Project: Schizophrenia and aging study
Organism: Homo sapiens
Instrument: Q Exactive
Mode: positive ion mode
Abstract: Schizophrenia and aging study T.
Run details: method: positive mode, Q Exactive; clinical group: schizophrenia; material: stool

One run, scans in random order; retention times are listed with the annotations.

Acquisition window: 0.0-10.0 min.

MsmsSpectrum(spectrum="F1", selected_ion_mz=316.3208, precursor_charge="1+", masses=np.array([57.0703,58.0736,60.0448,69.0701,70.0654,71.0858,83.0855,85.1012,88.0757,102.0912,106.0863,107.0896,113.0597,270.2787,282.2785,300.2892,316.3207]), heights=np.array([14,1,6,1,6,10,1,6,15,1,31,1,1,1,1,1,100]), ann=["C4H9+","","C2H6NO+","C5H9+","C4H8N+","C5H11+","C6H11+","C6H13+","C4H10NO+","C5H12NO+","C4H12NO2+","","","","","","precursor"])
Assignment: Level 3: related to the [M+H]+ ion of 2,2'-(Tetradecylimino)diethanol, CCCCCCCCCCCCCCN(CCO)CCO, with +CH2 (+14.0157 Da). (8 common, 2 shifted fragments) Formula C19H41NO2, [M+H]+. The formula is firmer than the structure. Retention 4.7 min.

MsmsSpectrum(spectrum="F2", selected_ion_mz=322.2165, precursor_charge="1+", masses=np.array([66.9276,73.9862,77.0903,95.0855,100.8809,105.0779,123.0805,135.0808,155.1429,186.1278,187.1357,199.1693,200.1436,201.1469,211.1359,212.1434,213.1517,279.0927,299.1459,322.2164]), heights=np.array([1,1,1,1,1,1,3,2,2,2,2,2,27,4,2,14,2,2,1,100]), ann=["","","","C7H11+","","","C8H11O+ (C14H17N lost)","C9H11O+ (C13H17N lost)","C10H19O+ (C12H9N lost)","C13H16N+ (C9H12O lost)","","","C14H18N+ (C8H10O lost)","","","C15H18N+ (C7H10O lost)","","","","precursor"])
Assignment: Ion formula probably C22H28NO+. Confidence 0.83. Retention 4.2 min.

MsmsSpectrum(spectrum="F3", selected_ion_mz=278.2089, precursor_charge="1+", masses=np.array([64.9778,67.0546,69.0703,71.0858,80.9480,81.0700,83.0857,85.0650,90.9766,95.0855,97.0648,97.1013,99.0806,107.0856,109.1012,114.0915,119.0858,121.1013,123.0804,123.1169,131.0856,133.1013,135.1170,137.1327,147.1169,149.0234,149.1323,159.1167,161.1324,163.1481,173.1330,187.1483,219.0570,243.2107,261.2212,278.2089]), heights=np.array([9,29,10,6,40,49,6,5,17,44,6,10,6,12,31,5,11,16,4,16,7,6,15,9,6,11,5,12,8,13,9,8,12,19,24,100]), ann=["","C5H7+","C5H9+","C5H11+","","C6H9+ (C9H20NNaO2 lost)","C6H11+ (C9H18NNaO2 lost)","C5H9O+ (C10H20NNaO lost)","","C7H11+ (C8H18NNaO2 lost)","C6H9O+ (C9H20NNaO lost)","C7H13+ (C8H16NNaO2 lost)","C6H11O+ (C9H18NNaO lost)","C8H11+ (C7H18NNaO2 lost)","C8H13+ (C7H16NNaO2 lost)","C6H12NO+ (C9H17NaO lost)","C9H11+ (C6H18NNaO2 lost)","C9H13+ (C6H16NNaO2 lost)","C8H11O+ (C7H18NNaO lost)","C9H15+ (C6H14NNaO2 lost)","C10H11+ (C5H18NNaO2 lost)","C10H13+ (C5H16NNaO2 lost)","C10H15+ (C5H14NNaO2 lost)","C10H17+ (C5H12NNaO2 lost)","C11H15+ (C4H14NNaO2 lost)","","C11H17+ (C4H12NNaO2 lost)","C12H15+ (C3H14NNaO2 lost)","C12H17+ (C3H12NNaO2 lost)","C12H19+ (C3H10NNaO2 lost)","C13H17+ (C2H12NNaO2 lost)","C14H19+ (CH10NNaO2 lost)","","","","precursor"])
Assignment: The ion is C15H29NNaO2+. Another ion of the same compound would help confirm this. Confidence 0.98. Retention 4.8 min.

MsmsSpectrum(spectrum="F4", selected_ion_mz=254.1745, precursor_charge="1+", masses=np.array([84.9597,90.9766,91.8881,95.0855,97.0648,100.0757,109.1013,119.0856,121.1014,123.0806,128.9536,133.0863,137.0965,154.1226,163.0755,179.1067,194.1543,195.1580,232.9283,236.1623,239.1487,254.1749]), heights=np.array([2,2,3,6,2,5,3,3,3,4,2,2,9,5,4,5,100,18,3,3,3,74]), ann=["","","","C7H11+ (C7H13NO3 lost)","","C5H10NO+ (C9H14O2 lost)","","","","","","","C9H13O+ (C5H11NO2 lost)","C9H16NO+ (C5H8O2 lost)","","C11H15O2+ (C3H9NO lost)","C12H20NO+ (C2H4O2 lost)","","","","","precursor"])
Assignment: The ion is C14H24NO3+. Confidence 0.97. Retention 3.8 min.

MsmsSpectrum(spectrum="F5", selected_ion_mz=304.2996, precursor_charge="1+", masses=np.array([58.0655,81.0700,91.0542,92.0575,199.1698,212.2374,213.2407,304.2997]), heights=np.array([15,1,43,4,1,19,4,100]), ann=["C3H8N+","","C7H7+","","","C14H30N+ (C7H8 lost)","","precursor"])
Assignment: The ion is C21H38N+. Confidence 1.00. Retention 5.0 min.

MsmsSpectrum(spectrum="F6", selected_ion_mz=329.2474, precursor_charge="1+", masses=np.array([67.0545,79.0544,81.0700,91.0542,91.8882,93.0700,95.0855,105.0699,107.0857,109.1012,117.0700,119.0856,121.1014,123.1167,131.0857,133.1014,135.1170,145.1015,147.1169,149.1325,159.1168,161.1327,163.1483,169.1013,173.1327,175.1483,179.1070,187.1486,201.1647,207.1381,215.1794,269.2263,283.2057,293.2262,311.2368,329.2474]), heights=np.array([21,14,36,16,11,31,33,12,24,18,18,20,25,9,18,31,19,13,18,20,16,23,15,7,12,16,8,9,10,8,12,8,9,8,20,100]), ann=["C5H7+","C6H7+","C6H9+","C7H7+","","C7H9+","C7H11+","C8H9+","C8H11+","C8H13+","C9H9+","C9H11+","C9H13+","C9H15+","C10H11+ (C12H22O2 lost)","C10H13+ (C12H20O2 lost)","C10H15+ (C12H18O2 lost)","C11H13+ (C11H20O2 lost)","C11H15+ (C11H18O2 lost)","C11H17+ (C11H16O2 lost)","C12H15+ (C10H18O2 lost)","C12H17+ (C10H16O2 lost)","C12H19+ (C10H14O2 lost)","C13H13+ (C9H20O2 lost)","C13H17+ (C9H16O2 lost)","C13H19+ (C9H14O2 lost)","C11H15O2+ (C11H18 lost)","C14H19+ (C8H14O2 lost)","C15H21+ (C7H12O2 lost)","C13H19O2+ (C9H14 lost)","C16H23+ (C6H10O2 lost)","C20H29+ (C2H4O2 lost)","C20H27O+ (C2H6O lost)","C22H29+ (2 H2O lost)","C22H31O+ (H2O lost)","precursor"])
Assignment: The ion is C22H33O2+. Class: Fatty Acyls. Confidence 1.00. Retention 6.5 min.

MsmsSpectrum(spectrum="F7", selected_ion_mz=480.3078, precursor_charge="1+", masses=np.array([62.0605,66.0575,66.0889,67.0195,69.0702,83.0858,86.0965,91.8889,95.0856,97.1014,104.1070,109.1011,121.1014,129.1628,155.0109,173.9022,184.0734,187.2048,234.0715,242.0224,265.0398,303.8073,308.2956,339.2891,340.2931,366.9498]), heights=np.array([15,3,4,3,8,7,9,7,9,7,100,4,5,4,5,4,9,4,4,4,4,4,9,43,10,4]), ann=["C2H8NO+","","","","C5H9+","C6H11+","C5H12N+","","C7H11+","C7H13+","C5H14NO+","","C9H13+","","C3H8O5P+","","C5H15NO4P+","C12H27O+","","","","","C20H38NO+ (C3H9O6P lost)","C21H39O3+ (C2H8NO4P lost)","",""])
Assignment: The ion is C23H47NO7P+. Class: Glycerophospholipids. Confidence 1.00. Retention 5.4 min.

MsmsSpectrum(spectrum="F8", selected_ion_mz=325.1433, precursor_charge="1+", masses=np.array([55.0547,62.9822,69.0702,71.0858,80.0859,80.9481,81.0701,83.0856,87.0442,95.0856,97.1015,98.9843,109.1014,111.0808,121.1013,123.0806,125.0215,129.8693,135.8941,137.0577,142.9388,165.0700,179.0857,180.0897,195.0813,197.0792,205.0653,207.1172,208.1203,223.0751,233.0597,251.0705,251.1070,303.9207,325.1431]), heights=np.array([5,4,10,11,4,5,6,12,7,14,11,7,8,6,5,9,6,5,6,13,8,9,100,14,5,9,19,51,9,9,10,6,18,5,6]), ann=["C4H7+","","C5H9+","C5H11+","","","C6H9+","C6H11+","C4H7O2+","C7H11+","C7H13+","","C8H13+","C7H11O+","C9H13+","C8H11O+","","","","","","C13H9+ (C7H12O4 lost)","C14H11+ (C6H10O4 lost)","","C14H11O+ (C6H10O3 lost)","","C15H9O+ (C5H12O3 lost)","C16H15+ (C4H6O4 lost)","","C15H11O2+ (C5H10O2 lost)","","C16H11O3+ (C4H10O lost)","C17H15O2+ (C3H6O2 lost)","","precursor"])
Assignment: C20H21O4+; most likely C20H20O4 as [M+H]+. No structure assigned. Confidence 0.95. Retention 5.5 min.

MsmsSpectrum(spectrum="F9", selected_ion_mz=458.3474, precursor_charge="1+", masses=np.array([51.0620,57.0703,62.0367,65.9311,69.0700,71.0857,85.1013,87.0443,89.0597,90.0629,93.0698,109.1011,119.0858,121.0649,122.0683,133.0861,133.9787,135.0807,147.0807,165.0910,166.0941,177.1122,195.1234,209.1174,247.2054,270.0021,270.0189,288.2328,291.2316,315.1801,316.1830,363.3096,423.5035,441.3208,442.3246]), heights=np.array([2,17,3,3,3,35,25,3,100,3,9,4,10,67,8,53,3,6,7,69,5,8,3,15,8,3,3,3,11,59,9,6,4,7,4]), ann=["","C4H9+","","","","C5H11+","C6H13+","","","","C7H9+","C8H13+","C9H11+","C8H9O+","","","","C9H11O+","C10H11O+","C10H13O2+","","","","C12H17O3+","C17H27O+","","","","","C16H27O6+ (C9H21N lost)","","","","C25H45O6+ (NH3 lost)",""])
Assignment: The ion is C25H48NO6+. Confidence 1.00. Retention 5.9 min.

MsmsSpectrum(spectrum="F10", selected_ion_mz=274.2739, precursor_charge="1+", masses=np.array([57.0704,60.0448,67.0544,70.0655,80.9480,81.0700,88.0756,90.9767,95.0855,121.1013,131.9199,228.1959,239.1283,256.2637,257.2264,274.2737]), heights=np.array([4,10,4,4,6,8,5,15,8,7,3,4,6,15,4,100]), ann=["C4H9+","C2H6NO+","C5H7+","C4H8N+","","C6H9+ (C10H27NO2 lost)","C4H10NO+ (C12H26O lost)","","C7H11+ (C9H25NO2 lost)","C9H13+ (C7H23NO2 lost)","","","","C16H34NO+ (H2O lost)","","precursor"])
Assignment: The ion is C16H36NO2+. Confidence 0.95. Retention 4.5 min.

MsmsSpectrum(spectrum="F11", selected_ion_mz=436.4000, precursor_charge="1+", masses=np.array([57.0340,57.0703,58.0736,59.0496,69.0702,71.0858,72.0892,73.0649,85.1012,86.9420,89.0597,90.9766,93.0508,97.1012,99.1170,105.9091,109.1011,113.1330,113.1374,117.0911,133.0861,139.0983,154.1226,227.2374,239.1486]), heights=np.array([6,97,5,47,7,100,5,4,72,4,39,4,4,7,8,4,6,6,4,10,29,4,49,7,17]), ann=["C3H5O+","C4H9+","","C3H7O+","C5H9+","C5H11+","","C4H9O+","C6H13+","","","","","C7H13+","C7H15+","","C8H13+","C8H17+","","C6H13O2+","","","C9H16NO+","C15H31O+",""])
Assignment: The ion is C24H54NO5+. Class: Organooxygen compounds. Confidence 0.99. Retention 7.3 min.

MsmsSpectrum(spectrum="F12", selected_ion_mz=416.3369, precursor_charge="1+", masses=np.array([60.0812,69.0701,85.0284,86.0318,95.0855,97.0648,101.0597,103.0390,105.0700,111.0442,111.0804,119.0493,119.0857,120.0890,135.0806,145.0498,221.1533,357.2799,416.3367]), heights=np.array([13,2,100,4,3,3,3,6,2,3,2,4,44,23,3,7,2,3,81]), ann=["C3H10N+","","C4H5O2+","","","","","C4H7O3+","","","","","C9H11+","","","C6H9O4+","","","precursor"])
Assignment: CAR 16:0;O, C23H45NO5, [M+H]+; acylcarnitine by its class-specific fragments. Only the carbons, unsaturation and extra oxygens of the chain are known. Retention 4.9 min.

MsmsSpectrum(spectrum="F13", selected_ion_mz=350.3265, precursor_charge="1+", masses=np.array([52.9933,57.0703,59.0900,60.0803,62.9527,63.0784,69.0702,71.0858,75.0331,81.0700,81.0855,83.0857,85.1012,86.0172,89.0596,90.9764,95.0855,97.0647,97.1011,99.0438,107.0700,109.1012,121.1015,123.0803,123.1169,133.0862,149.1328,151.0965,152.0997,179.1432,239.0427,275.2729,293.2839,310.3098,311.9049,333.2980]), heights=np.array([5,40,5,5,6,6,12,34,6,12,6,12,14,6,67,6,17,17,11,8,7,15,9,14,10,18,7,100,7,28,7,8,10,14,7,9]), ann=["","C4H9+","","","","","C5H9+","C5H11+","","C6H9+","","C6H11+","C6H13+","","","","C7H11+","C6H9O+","C7H13+","C5H7O2+","C4H11O3+","C8H13+","C9H13+","C8H11O+","C9H15+","","C11H17+","C6H15O4+ (C13H29N lost)","","C12H19O+ (C7H25NO3 lost)","","","","","",""])
Assignment: C19H44NO4+; most likely C19H40O4 as [M+NH4]+. No structure assigned. Confidence 0.90. Retention 7.1 min.
Ranked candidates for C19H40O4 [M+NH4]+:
2-[2-(2-tridecoxyethoxy)ethoxy]ethanol, CCCCCCCCCCCCCOCCOCCOCCO: 0.44
2-[2-[2-(11-methyldodecoxy)ethoxy]ethoxy]ethanol, CC(C)CCCCCCCCCCOCCOCCOCCO: 0.04
other: 0.52

MsmsSpectrum(spectrum="F14", selected_ion_mz=391.2842, precursor_charge="1+", masses=np.array([57.0703,71.0858,81.0700,93.0699,95.0855,99.0440,105.0699,107.0855,109.1012,119.0856,121.1013,131.0857,133.1014,135.1170,145.1013,147.1169,149.0234,150.0266,157.1011,159.1168,161.1325,167.0340,175.1483,185.1326,199.1485,207.1379,213.1638,219.1741,227.1793,241.1946,245.1534,319.2410,337.2524,355.2629,356.2663,373.2737]), heights=np.array([6,11,6,5,8,5,8,11,5,9,7,4,6,5,8,8,77,7,5,14,7,8,5,4,8,4,22,4,6,5,8,5,10,100,31,9]), ann=["C4H9+","C5H11+","C6H9+","C7H9+","C7H11+","C5H7O2+","C8H9+","C8H11+","C8H13+","C9H11+","C9H13+","C10H11+","C10H13+","C10H15+","C11H13+","C11H15+","C8H5O3+","","C12H13+","C12H15+","C12H17+","C8H7O4+","C13H19+","C14H17+","C15H19+ (C9H20O4 lost)","C13H19O2+ (C11H20O2 lost)","C16H21+ (C8H18O4 lost)","","C17H23+ (C7H16O4 lost)","C18H25+ (C6H14O4 lost)","C16H21O2+ (C8H18O2 lost)","","C24H33O+ (3 H2O lost)","C24H35O2+ (2 H2O lost)","","C24H37O3+ (H2O lost)"])
Assignment: The ion is C24H39O4+. Class: Steroids and steroid derivatives. Confidence 1.00. Retention 4.3 min.

MsmsSpectrum(spectrum="F15", selected_ion_mz=304.2844, precursor_charge="1+", masses=np.array([56.0499,57.0703,58.0656,60.0448,69.0701,71.0858,74.0603,85.1012,86.0600,88.0757,90.9766,104.0705,118.0863,122.0813,256.2633,257.2667,286.2740,287.2036,304.2845]), heights=np.array([6,4,5,1,1,2,7,1,2,7,6,1,5,8,30,7,2,1,100]), ann=["C3H6N+","C4H9+","C3H8N+","C2H6NO+","","C5H11+","C3H8NO+","C6H13+","C4H8NO+","C4H10NO+","","","C5H12NO2+ (C12H26O lost)","C4H12NO3+ (C13H26 lost)","C16H34NO+ (CH4O2 lost)","","C17H36NO2+ (H2O lost)","","precursor"])
Assignment: The ion is C17H38NO3+. Class: Organonitrogen compounds. Confidence 0.98. Retention 4.5 min.
